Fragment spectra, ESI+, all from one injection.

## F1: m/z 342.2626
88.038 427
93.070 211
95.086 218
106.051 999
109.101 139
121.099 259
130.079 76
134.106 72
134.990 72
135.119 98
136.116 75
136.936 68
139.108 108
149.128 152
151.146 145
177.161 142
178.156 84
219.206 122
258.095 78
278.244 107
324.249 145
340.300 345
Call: Ion formula C19H36NO4+; adduct and structure open. Likely class: Carboxylic acids and derivatives. (p = 0.99). RT 6.6 min.
Fragment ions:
88.038 C3H6NO2+
93.070 C7H9+
95.086 C7H11+
106.051 C3H8NO3+
109.101 C8H13+
121.099 C9H13+
151.146 C11H19+ loss of C8H17NO4
278.244 C18H32NO+ loss of CH2O2 + H2O
324.249 C19H34NO3+ loss of H2O

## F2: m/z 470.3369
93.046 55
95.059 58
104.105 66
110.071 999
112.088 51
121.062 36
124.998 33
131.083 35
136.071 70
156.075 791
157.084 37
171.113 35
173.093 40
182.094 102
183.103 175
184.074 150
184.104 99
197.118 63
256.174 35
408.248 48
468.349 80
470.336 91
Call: C28H44N3O3+; most likely C28H43N3O3 as [M+H]+. No structure assigned. Likely class: Carboxylic acids and derivatives. (p = 0.83). RT 6.4 min.
Fragment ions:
93.046 C5H5N2+
95.059 C5H7N2+
104.105 C5H14NO+
110.071 C5H8N3+
136.071 C3H10N3O3+
156.075 C6H10N3O2+
184.074 C12H10NO+
197.118 C11H17O3+
470.336 precursor
Structure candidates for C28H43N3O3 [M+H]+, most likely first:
His-C22:4, CCCCCC=CCC=CCC=CCC=CCCCCCC(=O)NC(Cc1ncc[nH]1)C(=O)O (0.21)
other (0.79)

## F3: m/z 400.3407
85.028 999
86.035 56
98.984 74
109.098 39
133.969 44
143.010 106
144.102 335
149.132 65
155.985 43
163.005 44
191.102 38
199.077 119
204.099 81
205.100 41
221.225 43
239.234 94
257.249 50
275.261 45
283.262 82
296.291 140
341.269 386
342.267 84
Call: acylcarnitine; CAR 16:0; C23H45NO4; [M+H]+. RT 6.7 min.
Fragment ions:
85.028 C4H5O2+
144.102 C7H14NO2+
149.132 C11H17+
221.225 C16H29+ loss of C7H17NO4
239.234 C16H31O+ loss of C7H15NO3
257.249 C16H33O2+ loss of C7H13NO2
283.262 C18H35O2+ loss of C5H11NO2
296.291 C19H38NO+ loss of C4H8O3
341.269 C20H37O4+ loss of C3H9N
342.267 C19H36NO4+ loss of C4H10

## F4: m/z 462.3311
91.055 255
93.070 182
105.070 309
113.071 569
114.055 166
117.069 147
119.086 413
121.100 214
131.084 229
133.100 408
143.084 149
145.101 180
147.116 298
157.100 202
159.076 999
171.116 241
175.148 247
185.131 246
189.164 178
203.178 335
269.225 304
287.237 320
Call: C26H44N3O4+; most likely C26H43N3O4 as [M+H]+. No structure assigned. Likely class: Carboxylic acids and derivatives. (p = 0.94). RT 6.6 min.
Fragment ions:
91.055 C7H7+
93.070 C7H9+
105.070 C8H9+
113.071 C5H9N2O+
114.055 C5H8NO2+
117.069 C9H9+
119.086 C9H11+
121.100 C9H13+
131.084 C10H11+
133.100 C10H13+
143.084 C11H11+
145.101 C11H13+
147.116 C11H15+
157.100 C12H13+
159.076 C6H11N2O3+
171.116 C13H15+
175.148 C13H19+
185.131 C14H17+
189.164 C14H21+
203.178 C15H23+
269.225 C20H29+ loss of C6H15N3O4
287.237 C20H31O+ loss of C6H13N3O3

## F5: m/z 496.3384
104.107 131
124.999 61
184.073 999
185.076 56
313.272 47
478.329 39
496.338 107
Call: LPC 16:0, C24H50NO7P, [M+H]+; lysophosphatidylcholine by its class-specific fragments. The spectrum gives chain length, not branching or attachment site. RT 6.5 min.
Fragment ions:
104.107 C5H14NO+
124.999 C2H6O4P+
184.073 C5H15NO4P+
313.272 C19H37O3+ loss of C5H14NO4P
496.338 precursor

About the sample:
Sample origin: Mus musculus
Instrument: impact
Health: healthy
Extract: methanol-water (1:1)
Method: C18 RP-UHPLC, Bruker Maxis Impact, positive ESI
Material: caecum tissue
Title: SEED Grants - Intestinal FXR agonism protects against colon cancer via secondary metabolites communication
